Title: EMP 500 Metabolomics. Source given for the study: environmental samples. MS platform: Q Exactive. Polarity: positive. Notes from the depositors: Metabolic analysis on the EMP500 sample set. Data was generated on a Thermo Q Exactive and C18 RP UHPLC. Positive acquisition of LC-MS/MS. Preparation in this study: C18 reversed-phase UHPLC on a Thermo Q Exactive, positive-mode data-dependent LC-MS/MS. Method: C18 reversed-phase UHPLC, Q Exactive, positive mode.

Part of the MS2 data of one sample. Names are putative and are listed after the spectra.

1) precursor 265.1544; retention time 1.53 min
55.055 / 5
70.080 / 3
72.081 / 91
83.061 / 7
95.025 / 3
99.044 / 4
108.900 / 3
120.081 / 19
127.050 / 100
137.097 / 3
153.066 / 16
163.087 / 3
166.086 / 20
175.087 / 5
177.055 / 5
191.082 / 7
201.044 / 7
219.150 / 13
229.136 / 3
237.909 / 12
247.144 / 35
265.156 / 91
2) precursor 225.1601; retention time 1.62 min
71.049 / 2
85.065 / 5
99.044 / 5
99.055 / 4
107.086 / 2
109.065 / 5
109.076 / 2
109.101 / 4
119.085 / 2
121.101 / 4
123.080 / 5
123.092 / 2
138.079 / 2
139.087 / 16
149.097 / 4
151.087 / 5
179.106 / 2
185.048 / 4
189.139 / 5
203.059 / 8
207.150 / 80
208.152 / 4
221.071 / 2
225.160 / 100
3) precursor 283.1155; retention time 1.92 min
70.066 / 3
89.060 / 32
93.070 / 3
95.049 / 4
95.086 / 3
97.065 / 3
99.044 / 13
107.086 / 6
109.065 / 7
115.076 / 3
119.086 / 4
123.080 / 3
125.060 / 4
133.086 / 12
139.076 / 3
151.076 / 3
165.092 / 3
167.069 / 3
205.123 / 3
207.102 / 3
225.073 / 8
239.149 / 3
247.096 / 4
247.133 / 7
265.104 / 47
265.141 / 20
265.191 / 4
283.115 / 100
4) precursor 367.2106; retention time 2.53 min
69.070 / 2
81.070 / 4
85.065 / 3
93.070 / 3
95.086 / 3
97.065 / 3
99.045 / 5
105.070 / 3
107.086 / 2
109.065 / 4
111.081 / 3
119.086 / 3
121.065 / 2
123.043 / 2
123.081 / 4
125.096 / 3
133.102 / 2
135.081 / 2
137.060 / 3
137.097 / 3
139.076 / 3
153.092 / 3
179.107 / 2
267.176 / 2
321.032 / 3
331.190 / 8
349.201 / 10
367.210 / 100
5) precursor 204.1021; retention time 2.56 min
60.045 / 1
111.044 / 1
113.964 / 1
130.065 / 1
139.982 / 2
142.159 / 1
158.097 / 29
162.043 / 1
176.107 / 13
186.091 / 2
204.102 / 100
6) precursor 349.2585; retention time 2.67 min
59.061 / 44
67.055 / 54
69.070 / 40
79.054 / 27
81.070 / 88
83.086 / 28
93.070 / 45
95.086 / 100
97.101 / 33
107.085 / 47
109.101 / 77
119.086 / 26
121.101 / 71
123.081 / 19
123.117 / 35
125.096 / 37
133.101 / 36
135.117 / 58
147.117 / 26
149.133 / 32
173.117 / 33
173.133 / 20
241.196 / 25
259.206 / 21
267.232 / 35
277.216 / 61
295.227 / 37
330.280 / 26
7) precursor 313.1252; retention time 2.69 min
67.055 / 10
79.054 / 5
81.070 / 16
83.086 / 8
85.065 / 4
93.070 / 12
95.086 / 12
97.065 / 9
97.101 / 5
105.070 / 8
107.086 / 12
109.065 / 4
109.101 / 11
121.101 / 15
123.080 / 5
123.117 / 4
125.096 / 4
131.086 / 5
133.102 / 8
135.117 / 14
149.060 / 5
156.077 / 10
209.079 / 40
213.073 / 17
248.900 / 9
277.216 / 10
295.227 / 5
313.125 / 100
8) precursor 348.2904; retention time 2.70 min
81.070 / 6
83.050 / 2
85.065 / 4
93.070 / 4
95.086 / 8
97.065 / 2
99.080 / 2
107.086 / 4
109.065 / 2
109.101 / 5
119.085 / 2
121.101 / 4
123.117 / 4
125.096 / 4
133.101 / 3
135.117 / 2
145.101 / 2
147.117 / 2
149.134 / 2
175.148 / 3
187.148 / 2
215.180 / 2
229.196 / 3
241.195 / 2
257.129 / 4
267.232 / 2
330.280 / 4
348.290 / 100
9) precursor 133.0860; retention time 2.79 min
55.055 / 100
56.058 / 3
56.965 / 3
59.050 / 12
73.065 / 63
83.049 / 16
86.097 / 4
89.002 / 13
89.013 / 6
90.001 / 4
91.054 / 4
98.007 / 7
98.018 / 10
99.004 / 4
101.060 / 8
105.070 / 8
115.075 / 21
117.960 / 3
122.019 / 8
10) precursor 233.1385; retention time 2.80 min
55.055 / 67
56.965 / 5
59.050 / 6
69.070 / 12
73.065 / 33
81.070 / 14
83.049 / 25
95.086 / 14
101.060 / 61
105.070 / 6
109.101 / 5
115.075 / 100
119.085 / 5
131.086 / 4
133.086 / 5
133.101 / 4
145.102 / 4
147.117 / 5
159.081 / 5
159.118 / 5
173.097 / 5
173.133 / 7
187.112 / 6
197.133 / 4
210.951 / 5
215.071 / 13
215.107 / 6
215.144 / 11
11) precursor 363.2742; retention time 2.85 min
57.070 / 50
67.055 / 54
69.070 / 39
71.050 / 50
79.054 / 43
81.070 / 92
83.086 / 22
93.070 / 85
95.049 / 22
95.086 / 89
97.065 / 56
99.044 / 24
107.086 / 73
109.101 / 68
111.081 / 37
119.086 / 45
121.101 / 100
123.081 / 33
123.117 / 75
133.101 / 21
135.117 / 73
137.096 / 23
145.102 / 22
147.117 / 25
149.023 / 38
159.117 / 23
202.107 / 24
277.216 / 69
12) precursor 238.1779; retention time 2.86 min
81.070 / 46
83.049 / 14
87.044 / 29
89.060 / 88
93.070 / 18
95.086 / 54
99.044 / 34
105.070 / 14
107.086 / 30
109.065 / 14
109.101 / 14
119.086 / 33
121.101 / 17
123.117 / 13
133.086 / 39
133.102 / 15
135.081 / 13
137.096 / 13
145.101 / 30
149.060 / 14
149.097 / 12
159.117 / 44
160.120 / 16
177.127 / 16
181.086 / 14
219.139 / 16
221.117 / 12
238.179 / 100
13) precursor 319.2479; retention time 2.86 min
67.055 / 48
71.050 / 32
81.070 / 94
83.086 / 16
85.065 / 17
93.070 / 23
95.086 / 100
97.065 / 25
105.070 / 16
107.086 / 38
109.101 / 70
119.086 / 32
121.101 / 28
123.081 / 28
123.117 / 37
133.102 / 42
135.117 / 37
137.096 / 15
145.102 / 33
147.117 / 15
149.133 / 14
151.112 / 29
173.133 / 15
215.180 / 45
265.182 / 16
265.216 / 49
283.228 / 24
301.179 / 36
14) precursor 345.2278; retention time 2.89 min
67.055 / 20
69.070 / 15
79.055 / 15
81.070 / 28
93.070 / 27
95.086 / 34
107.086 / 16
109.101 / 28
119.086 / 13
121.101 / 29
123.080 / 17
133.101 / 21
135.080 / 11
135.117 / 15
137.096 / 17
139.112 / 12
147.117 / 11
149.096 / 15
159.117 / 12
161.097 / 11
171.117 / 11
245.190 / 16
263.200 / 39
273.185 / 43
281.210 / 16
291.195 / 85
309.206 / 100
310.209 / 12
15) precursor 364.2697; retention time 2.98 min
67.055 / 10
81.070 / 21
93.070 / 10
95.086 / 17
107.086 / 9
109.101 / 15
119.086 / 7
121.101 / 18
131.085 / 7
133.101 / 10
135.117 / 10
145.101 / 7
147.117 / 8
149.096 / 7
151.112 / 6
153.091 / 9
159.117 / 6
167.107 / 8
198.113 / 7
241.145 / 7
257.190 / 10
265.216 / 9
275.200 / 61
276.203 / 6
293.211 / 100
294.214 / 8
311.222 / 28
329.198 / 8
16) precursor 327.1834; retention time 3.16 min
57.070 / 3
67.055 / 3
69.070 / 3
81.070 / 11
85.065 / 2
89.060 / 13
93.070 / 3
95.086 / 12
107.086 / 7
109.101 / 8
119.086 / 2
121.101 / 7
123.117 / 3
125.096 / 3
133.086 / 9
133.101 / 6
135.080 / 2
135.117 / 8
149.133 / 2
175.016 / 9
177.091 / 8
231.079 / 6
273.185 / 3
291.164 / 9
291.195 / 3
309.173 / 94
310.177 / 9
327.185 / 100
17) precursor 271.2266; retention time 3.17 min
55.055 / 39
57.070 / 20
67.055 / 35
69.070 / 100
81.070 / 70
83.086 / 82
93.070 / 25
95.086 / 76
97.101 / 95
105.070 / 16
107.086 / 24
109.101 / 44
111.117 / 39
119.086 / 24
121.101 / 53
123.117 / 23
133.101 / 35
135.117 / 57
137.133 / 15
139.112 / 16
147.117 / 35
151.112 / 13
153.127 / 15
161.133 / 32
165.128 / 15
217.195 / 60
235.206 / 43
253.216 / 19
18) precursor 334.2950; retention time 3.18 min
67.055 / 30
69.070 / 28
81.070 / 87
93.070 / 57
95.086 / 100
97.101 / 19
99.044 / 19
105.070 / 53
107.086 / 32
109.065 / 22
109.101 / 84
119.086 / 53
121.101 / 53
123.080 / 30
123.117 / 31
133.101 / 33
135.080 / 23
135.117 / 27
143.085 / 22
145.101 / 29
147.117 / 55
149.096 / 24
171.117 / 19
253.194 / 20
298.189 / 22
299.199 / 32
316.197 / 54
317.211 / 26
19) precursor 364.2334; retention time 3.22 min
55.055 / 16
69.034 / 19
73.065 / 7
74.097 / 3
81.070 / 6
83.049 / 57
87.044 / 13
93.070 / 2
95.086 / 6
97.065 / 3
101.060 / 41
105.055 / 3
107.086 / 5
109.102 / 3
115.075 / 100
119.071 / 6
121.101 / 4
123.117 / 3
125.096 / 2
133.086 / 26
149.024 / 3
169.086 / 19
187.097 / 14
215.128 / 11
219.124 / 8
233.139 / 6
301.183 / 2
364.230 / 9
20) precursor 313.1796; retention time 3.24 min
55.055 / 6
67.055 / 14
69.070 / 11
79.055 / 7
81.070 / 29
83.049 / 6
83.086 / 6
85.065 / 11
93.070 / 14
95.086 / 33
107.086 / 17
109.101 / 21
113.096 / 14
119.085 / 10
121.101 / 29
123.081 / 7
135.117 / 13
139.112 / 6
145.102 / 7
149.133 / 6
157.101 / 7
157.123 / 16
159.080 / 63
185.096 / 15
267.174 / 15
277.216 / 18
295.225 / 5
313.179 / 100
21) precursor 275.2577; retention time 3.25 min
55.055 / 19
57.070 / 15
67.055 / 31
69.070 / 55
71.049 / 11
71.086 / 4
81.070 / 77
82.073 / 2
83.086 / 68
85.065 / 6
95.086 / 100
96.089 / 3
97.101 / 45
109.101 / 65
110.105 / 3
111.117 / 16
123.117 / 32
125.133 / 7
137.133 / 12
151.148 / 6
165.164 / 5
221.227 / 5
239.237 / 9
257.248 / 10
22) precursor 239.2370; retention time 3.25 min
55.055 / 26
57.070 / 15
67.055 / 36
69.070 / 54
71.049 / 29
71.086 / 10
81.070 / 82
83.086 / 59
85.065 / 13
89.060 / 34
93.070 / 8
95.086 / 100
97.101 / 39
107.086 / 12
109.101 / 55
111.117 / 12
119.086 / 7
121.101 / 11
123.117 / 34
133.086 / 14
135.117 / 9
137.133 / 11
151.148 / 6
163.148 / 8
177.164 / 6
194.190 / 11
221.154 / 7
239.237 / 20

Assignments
1 (265.1544): The ion is C14H21N2O3+.
Assigned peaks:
  55.055 C4H7+
  72.081 C4H10N+ (C10H11NO3 lost)
  83.061 C4H7N2+ (C10H14O3 lost)
  99.044 C5H7O2+ (C9H14N2O lost)
  120.081 C8H10N+ (C6H11NO3 lost)
  127.050 C5H7N2O2+ (C9H14O lost)
  153.066 C7H9N2O2+ (C7H12O lost)
  166.086 C9H12NO2+ (C5H9NO lost)
  175.087 C10H11N2O+ (C4H10O2 lost)
  177.055 C10H9O3+ (C4H12N2 lost)
  191.082 C10H11N2O2+ (C4H10O lost)
  219.150 C13H19N2O+ (CH2O2 lost)
  247.144 C14H19N2O2+ (H2O lost)
  265.156 C14H21N2O3+ (precursor)
2 (225.1601): Best ion formula, uncertain: C12H21N2O2+.
Assigned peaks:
  85.065 C5H9O+ (C7H12N2O lost)
  99.044 C5H7O2+ (C7H14N2 lost)
  99.055 C4H7N2O+ (C8H14O lost)
  109.065 C7H9O+ (C5H12N2O lost)
  109.101 C8H13+ (C4H8N2O2 lost)
  121.101 C9H13+ (C3H8N2O2 lost)
  123.080 C8H11O+ (C4H10N2O lost)
  139.087 C7H11N2O+ (C5H10O lost)
  149.097 C10H13O+ (C2H8N2O lost)
  151.087 C8H11N2O+ (C4H10O lost)
  189.139 C12H17N2+ (2 H2O lost)
  207.150 C12H19N2O+ (H2O lost)
  225.160 C12H21N2O2+ (precursor)
3 (283.1155): Likely formula C12H20O6 ([M+Na]+, ion C12H20NaO6+).
Assigned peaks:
  89.060 C4H9O2+ (C8H11NaO4 lost)
  93.070 C7H9+ (C5H11NaO6 lost)
  95.049 C6H7O+ (C6H13NaO5 lost)
  95.086 C7H11+ (C5H9NaO6 lost)
  97.065 C6H9O+ (C6H11NaO5 lost)
  99.044 C5H7O2+ (C7H13NaO4 lost)
  107.086 C8H11+ (C4H9NaO6 lost)
  109.065 C7H9O+ (C5H11NaO5 lost)
  115.076 C6H11O2+ (C6H9NaO4 lost)
  119.086 C9H11+ (C3H9NaO6 lost)
  123.080 C8H11O+ (C4H9NaO5 lost)
  125.060 C7H9O2+ (C5H11NaO4 lost)
  133.086 C6H13O3+ (C6H7NaO3 lost)
  139.076 C8H11O2+ (C4H9NaO4 lost)
  151.076 C9H11O2+ (C3H9NaO4 lost)
  165.092 C10H13O2+ (C2H7NaO4 lost)
  207.102 C12H15O3+ (H5NaO3 lost)
  225.073 C9H14NaO5+ (C3H6O lost)
  265.104 C12H18NaO5+ (H2O lost)
  283.115 C12H20NaO6+ (precursor)
4 (367.2106): Level 4: C20H31O6+.
Assigned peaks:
  69.070 C5H9+
  81.070 C6H9+
  85.065 C5H9O+
  93.070 C7H9+
  95.086 C7H11+
  97.065 C6H9O+
  99.045 C5H7O2+
  105.070 C8H9+
  107.086 C8H11+
  109.065 C7H9O+
  111.081 C7H11O+
  119.086 C9H11+
  121.065 C8H9O+
  123.081 C8H11O+
  125.096 C8H13O+
  133.102 C10H13+
  135.081 C9H11O+
  137.060 C8H9O2+
  137.097 C9H13O+
  139.076 C8H11O2+
  153.092 C9H13O2+
  179.107 C11H15O2+ (C9H16O4 lost)
  267.176 C19H23O+ (CH8O5 lost)
  331.190 C20H27O4+ (2 H2O lost)
  349.201 C20H29O5+ (H2O lost)
  367.210 C20H31O6+ (precursor)
5 (204.1021): The ion is C12H14NO2+.
Assigned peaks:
  111.044 C6H7O2+ (C6H7N lost)
  130.065 C9H8N+ (C3H6O2 lost)
  158.097 C11H12N+ (CH2O2 lost)
  176.107 C11H14NO+ (CO lost)
  186.091 C12H12NO+ (H2O lost)
  204.102 C12H14NO2+ (precursor)
6 (349.2585): Formula C18H36O6 ([M+H]+), rings plus double bonds: 1. No structure assigned.
Assigned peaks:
  67.055 C5H7+
  69.070 C5H9+
  79.054 C6H7+
  81.070 C6H9+
  83.086 C6H11+
  93.070 C7H9+
  95.086 C7H11+
  97.101 C7H13+
  107.085 C8H11+
  109.101 C8H13+
  119.086 C9H11+
  121.101 C9H13+
  123.081 C8H11O+
  123.117 C9H15+
  125.096 C8H13O+
  133.101 C10H13+
  135.117 C10H15+
  147.117 C11H15+
  149.133 C11H17+
  173.117 C9H17O3+ (C9H20O3 lost)
  173.133 C13H17+ (C5H20O6 lost)
  259.206 C18H27O+ (H10O5 lost)
  267.232 C17H31O2+ (CH6O4 lost)
  277.216 C18H29O2+ (H8O4 lost)
  295.227 C18H31O3+ (3 H2O lost)
7 (313.1252): Likely formula C13H22O7 ([M+Na]+, ion C13H22NaO7+).
Assigned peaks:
  67.055 C5H7+
  79.054 C6H7+
  81.070 C6H9+
  83.086 C6H11+
  85.065 C5H9O+
  93.070 C7H9+
  95.086 C7H11+
  97.065 C6H9O+
  97.101 C7H13+
  105.070 C8H9+
  107.086 C8H11+
  109.065 C7H9O+
  109.101 C8H13+
  121.101 C9H13+ (C4H9NaO7 lost)
  123.080 C8H11O+ (C5H11NaO6 lost)
  123.117 C9H15+ (C4H7NaO7 lost)
  125.096 C8H13O+ (C5H9NaO6 lost)
  131.086 C10H11+ (C3H11NaO7 lost)
  133.102 C10H13+ (C3H9NaO7 lost)
  135.117 C10H15+ (C3H7NaO7 lost)
  149.060 C9H9O2+ (C4H13NaO5 lost)
  209.079 C9H14NaO4+ (C4H8O3 lost)
  213.073 C8H14NaO5+ (C5H8O2 lost)
  313.125 C13H22NaO7+ (precursor)
Chance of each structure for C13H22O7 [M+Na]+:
  COC(=O)CC(C)OC(=O)CC(C)OC(=O)CC(C)O, p=32%
  something else, p=68%
8 (348.2904): Best ion formula, uncertain: C22H38NO2+.
Assigned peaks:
  81.070 C6H9+
  83.050 C5H7O+
  85.065 C5H9O+
  93.070 C7H9+
  95.086 C7H11+
  97.065 C6H9O+
  99.080 C6H11O+
  107.086 C8H11+
  109.065 C7H9O+
  109.101 C8H13+
  119.085 C9H11+
  121.101 C9H13+
  123.117 C9H15+
  125.096 C8H13O+
  133.101 C10H13+
  135.117 C10H15+
  145.101 C11H13+
  147.117 C11H15+
  149.134 C11H17+ (C11H21NO2 lost)
  175.148 C13H19+ (C9H19NO2 lost)
  187.148 C14H19+ (C8H19NO2 lost)
  215.180 C16H23+ (C6H15NO2 lost)
  229.196 C17H25+ (C5H13NO2 lost)
  267.232 C17H31O2+ (C5H7N lost)
  330.280 C22H36NO+ (H2O lost)
  348.290 C22H38NO2+ (precursor)
9 (133.0860): The ion is C6H13O3+. Possibly formed in the source.
Assigned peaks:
  55.055 C4H7+ (C2H6O3 lost)
  59.050 C3H7O+ (C3H6O2 lost)
  73.065 C4H9O+ (C2H4O2 lost)
  83.049 C5H7O+ (CH6O2 lost)
  101.060 C5H9O2+ (CH4O lost)
  115.075 C6H11O2+ (H2O lost)
10 (233.1385): Likely formula C11H20O5 ([M+H]+, ion C11H21O5+).
Assigned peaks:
  55.055 C4H7+ (C7H14O5 lost)
  59.050 C3H7O+ (C8H14O4 lost)
  69.070 C5H9+ (C6H12O5 lost)
  73.065 C4H9O+ (C7H12O4 lost)
  81.070 C6H9+ (C5H12O5 lost)
  83.049 C5H7O+ (C6H14O4 lost)
  95.086 C7H11+ (C4H10O5 lost)
  101.060 C5H9O2+ (C6H12O3 lost)
  105.070 C8H9+ (C3H12O5 lost)
  109.101 C8H13+ (C3H8O5 lost)
  115.075 C6H11O2+ (C5H10O3 lost)
  119.085 C9H11+ (C2H10O5 lost)
  131.086 C10H11+ (CH10O5 lost)
  133.086 C6H13O3+ (C5H8O2 lost)
  133.101 C10H13+ (CH8O5 lost)
11 (363.2742): Likely formula C19H38O6 ([M+H]+, ion C19H39O6+). Class: Fatty Acyls.
Assigned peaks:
  57.070 C4H9+
  67.055 C5H7+
  69.070 C5H9+
  71.050 C4H7O+
  79.054 C6H7+
  81.070 C6H9+
  83.086 C6H11+
  93.070 C7H9+
  95.049 C6H7O+
  95.086 C7H11+
  97.065 C6H9O+
  99.044 C5H7O2+
  107.086 C8H11+
  109.101 C8H13+
  111.081 C7H11O+
  119.086 C9H11+
  121.101 C9H13+
  123.081 C8H11O+
  123.117 C9H15+
  133.101 C10H13+
  135.117 C10H15+
  137.096 C9H13O+
  145.102 C11H13+
  147.117 C11H15+
  159.117 C12H15+
  277.216 C18H29O2+ (CH10O4 lost)
12 (238.1779): The ion is C12H25NNaO2+. Another ion of the same compound would help confirm this.
Assigned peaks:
  81.070 C6H9+ (C6H16NNaO2 lost)
  83.049 C5H7O+ (C7H18NNaO lost)
  87.044 C4H7O2+ (C8H18NNa lost)
  93.070 C7H9+ (C5H16NNaO2 lost)
  95.086 C7H11+ (C5H14NNaO2 lost)
  99.044 C5H7O2+ (C7H18NNa lost)
  105.070 C8H9+ (C4H16NNaO2 lost)
  107.086 C8H11+ (C4H14NNaO2 lost)
  109.065 C7H9O+ (C5H16NNaO lost)
  109.101 C8H13+ (C4H12NNaO2 lost)
  119.086 C9H11+ (C3H14NNaO2 lost)
  121.101 C9H13+ (C3H12NNaO2 lost)
  123.117 C9H15+ (C3H10NNaO2 lost)
  133.102 C10H13+ (C2H12NNaO2 lost)
  137.096 C9H13O+ (C3H12NNaO lost)
  238.179 C12H25NNaO2+ (precursor)
13 (319.2479): Likely formula C17H34O5 ([M+H]+, ion C17H35O5+). Class: Fatty Acyls.
Assigned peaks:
  67.055 C5H7+
  71.050 C4H7O+
  81.070 C6H9+
  83.086 C6H11+
  85.065 C5H9O+
  93.070 C7H9+
  95.086 C7H11+
  97.065 C6H9O+
  105.070 C8H9+
  107.086 C8H11+
  109.101 C8H13+
  119.086 C9H11+
  121.101 C9H13+ (C8H22O5 lost)
  123.081 C8H11O+ (C9H24O4 lost)
  123.117 C9H15+ (C8H20O5 lost)
  133.102 C10H13+ (C7H22O5 lost)
  135.117 C10H15+ (C7H20O5 lost)
  137.096 C9H13O+ (C8H22O4 lost)
  145.102 C11H13+ (C6H22O5 lost)
  147.117 C11H15+ (C6H20O5 lost)
  149.133 C11H17+ (C6H18O5 lost)
  151.112 C10H15O+ (C7H20O4 lost)
  173.133 C13H17+ (C4H18O5 lost)
  215.180 C16H23+ (CH12O5 lost)
  265.216 C17H29O2+ (3 H2O lost)
  283.228 C17H31O3+ (2 H2O lost)
14 (345.2278): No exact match. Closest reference: FA 18:2;O3 ([M+H-H2O]+ 311.2217), shifted by +34.0055 (+H2O2). Ion formula C18H33O6+. The scaffold is a hypothesis.
Assigned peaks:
  67.055 C5H7+
  69.070 C5H9+
  79.055 C6H7+
  81.070 C6H9+
  93.070 C7H9+
  95.086 C7H11+
  107.086 C8H11+
  109.101 C8H13+
  119.086 C9H11+
  121.101 C9H13+
  123.080 C8H11O+
  133.101 C10H13+
  135.080 C9H11O+
  135.117 C10H15+
  137.096 C9H13O+
  147.117 C11H15+ (C7H18O6 lost)
  149.096 C10H13O+ (C8H20O5 lost)
  159.117 C12H15+ (C6H18O6 lost)
  171.117 C13H15+ (C5H18O6 lost)
  263.200 C17H27O2+ (CH6O4 lost)
  273.185 C18H25O2+ (H8O4 lost)
  291.195 C18H27O3+ (3 H2O lost)
  309.206 C18H29O4+ (2 H2O lost)
15 (364.2697): Likely formula C18H34O6 ([M+NH4]+, ion C18H38NO6+). Class: Fatty Acyls.
Assigned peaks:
  67.055 C5H7+
  81.070 C6H9+
  93.070 C7H9+
  95.086 C7H11+
  107.086 C8H11+
  109.101 C8H13+
  119.086 C9H11+
  121.101 C9H13+
  131.085 C10H11+
  133.101 C10H13+
  135.117 C10H15+
  145.101 C11H13+
  147.117 C11H15+
  149.096 C10H13O+
  151.112 C10H15O+
  153.091 C9H13O2+
  159.117 C12H15+
  167.107 C10H15O2+ (C8H23NO4 lost)
  198.113 C10H16NO3+ (C8H22O3 lost)
  265.216 C17H29O2+ (CH9NO4 lost)
  275.200 C18H27O2+ (H11NO4 lost)
  293.211 C18H29O3+ (H9NO3 lost)
  311.222 C18H31O4+ (2 H2O + NH3 lost)
Chance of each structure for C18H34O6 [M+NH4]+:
  Phloionic acid, O=C(O)CCCCCCCC(O)C(O)CCCCCCCC(=O)O, p=46%
  something else, p=54%
16 (327.1834): Level 4: C16H27N2O3P | [M+H]+.
Assigned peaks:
  81.070 C6H9+
  95.086 C7H11+
  107.086 C8H11+
  109.101 C8H13+
  121.101 C9H13+
  133.101 C10H13+ (C6H15N2O3P lost)
  135.117 C10H15+ (C6H13N2O3P lost)
  327.185 C16H28N2O3P+ (precursor)
17 (271.2266): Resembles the [M+H]+ spectrum of 16-hydroxypalmitic acid (O=C(O)CCCCCCCCCCCCCCCO, m/z 273.2424); the precursor differs by -H2. Ion C16H31O3+, neutral C16H30O3. Probably two fewer hydrogens (one more ring or double bond); the site is not known. Treat the relationship as a lead only.
Assigned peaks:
  55.055 C4H7+
  57.070 C4H9+
  67.055 C5H7+
  69.070 C5H9+
  81.070 C6H9+ (C10H22O3 lost)
  83.086 C6H11+ (C10H20O3 lost)
  93.070 C7H9+ (C9H22O3 lost)
  95.086 C7H11+ (C9H20O3 lost)
  97.101 C7H13+ (C9H18O3 lost)
  105.070 C8H9+ (C8H22O3 lost)
  107.086 C8H11+ (C8H20O3 lost)
  109.101 C8H13+ (C8H18O3 lost)
  111.117 C8H15+ (C8H16O3 lost)
  119.086 C9H11+ (C7H20O3 lost)
  121.101 C9H13+ (C7H18O3 lost)
  123.117 C9H15+ (C7H16O3 lost)
  133.101 C10H13+ (C6H18O3 lost)
  135.117 C10H15+ (C6H16O3 lost)
  137.133 C10H17+ (C6H14O3 lost)
  139.112 C9H15O+ (C7H16O2 lost)
  147.117 C11H15+ (C5H16O3 lost)
  153.127 C10H17O+ (C6H14O2 lost)
  217.195 C16H25+ (3 H2O lost)
  235.206 C16H27O+ (2 H2O lost)
  253.216 C16H29O2+ (H2O lost)
18 (334.2950): The ion is C18H40NO4+. Another ion of the same compound would help confirm this.
Assigned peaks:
  67.055 C5H7+
  69.070 C5H9+
  81.070 C6H9+
  93.070 C7H9+
  95.086 C7H11+
  97.101 C7H13+
  99.044 C5H7O2+
  105.070 C8H9+
  107.086 C8H11+
  109.065 C7H9O+
  109.101 C8H13+
  119.086 C9H11+
  121.101 C9H13+
  123.080 C8H11O+
  123.117 C9H15+
  133.101 C10H13+
  135.080 C9H11O+ (C9H29NO3 lost)
  135.117 C10H15+ (C8H25NO4 lost)
  145.101 C11H13+ (C7H27NO4 lost)
  147.117 C11H15+ (C7H25NO4 lost)
  149.096 C10H13O+ (C8H27NO3 lost)
19 (364.2334): Likely formula C17H30O7 ([M+NH4]+, ion C17H34NO7+).
Assigned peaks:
  55.055 C4H7+
  69.034 C4H5O+
  73.065 C4H9O+
  81.070 C6H9+
  83.049 C5H7O+
  87.044 C4H7O2+
  95.086 C7H11+
  101.060 C5H9O2+
  107.086 C8H11+
  115.075 C6H11O2+
  119.071 C5H11O3+
  121.101 C9H13+
  133.086 C6H13O3+
  169.086 C9H13O3+ (C8H21NO4 lost)
  187.097 C9H15O4+ (C8H19NO3 lost)
  215.128 C11H19O4+ (C6H15NO3 lost)
  219.124 C10H19O5+ (C7H15NO2 lost)
  233.139 C11H21O5+ (C6H13NO2 lost)
  364.230 C17H34NO7+ (precursor)
20 (313.1796): The ion is C20H25O3+.
Assigned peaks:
  55.055 C4H7+
  67.055 C5H7+
  69.070 C5H9+
  79.055 C6H7+
  81.070 C6H9+
  83.049 C5H7O+
  83.086 C6H11+
  85.065 C5H9O+
  93.070 C7H9+
  95.086 C7H11+
  107.086 C8H11+
  109.101 C8H13+
  113.096 C7H13O+
  119.085 C9H11+ (C11H14O3 lost)
  121.101 C9H13+ (C11H12O3 lost)
  123.081 C8H11O+ (C12H14O2 lost)
  135.117 C10H15+ (C10H10O3 lost)
  139.112 C9H15O+ (C11H10O2 lost)
  145.102 C11H13+ (C9H12O3 lost)
  149.133 C11H17+ (C9H8O3 lost)
  157.101 C12H13+ (C8H12O3 lost)
  157.123 C9H17O2+ (C11H8O lost)
  159.080 C11H11O+ (C9H14O2 lost)
  185.096 C13H13O+ (C7H12O2 lost)
  267.174 C19H23O+ (CH2O2 lost)
  313.179 C20H25O3+ (precursor)
21 (275.2577): Likely formula C16H34O3 ([M+H]+, ion C16H35O3+).
Assigned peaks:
  55.055 C4H7+
  57.070 C4H9+
  67.055 C5H7+
  69.070 C5H9+
  71.049 C4H7O+
  81.070 C6H9+ (C10H26O3 lost)
  83.086 C6H11+ (C10H24O3 lost)
  85.065 C5H9O+ (C11H26O2 lost)
  95.086 C7H11+ (C9H24O3 lost)
  97.101 C7H13+ (C9H22O3 lost)
  109.101 C8H13+ (C8H22O3 lost)
  111.117 C8H15+ (C8H20O3 lost)
  123.117 C9H15+ (C7H20O3 lost)
  125.133 C9H17+ (C7H18O3 lost)
  137.133 C10H17+ (C6H18O3 lost)
  151.148 C11H19+ (C5H16O3 lost)
  221.227 C16H29+ (3 H2O lost)
  239.237 C16H31O+ (2 H2O lost)
  257.248 C16H33O2+ (H2O lost)
22 (239.2370): The ion is C16H31O+.
Assigned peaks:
  55.055 C4H7+ (C12H24O lost)
  57.070 C4H9+ (C12H22O lost)
  67.055 C5H7+ (C11H24O lost)
  69.070 C5H9+ (C11H22O lost)
  71.049 C4H7O+ (C12H24 lost)
  71.086 C5H11+ (C11H20O lost)
  81.070 C6H9+ (C10H22O lost)
  83.086 C6H11+ (C10H20O lost)
  85.065 C5H9O+ (C11H22 lost)
  93.070 C7H9+ (C9H22O lost)
  95.086 C7H11+ (C9H20O lost)
  97.101 C7H13+ (C9H18O lost)
  107.086 C8H11+ (C8H20O lost)
  109.101 C8H13+ (C8H18O lost)
  111.117 C8H15+ (C8H16O lost)
  121.101 C9H13+ (C7H18O lost)
  123.117 C9H15+ (C7H16O lost)
  137.133 C10H17+ (C6H14O lost)
  151.148 C11H19+ (C5H12O lost)
  177.164 C13H21+ (C3H10O lost)
  239.237 C16H31O+ (precursor)
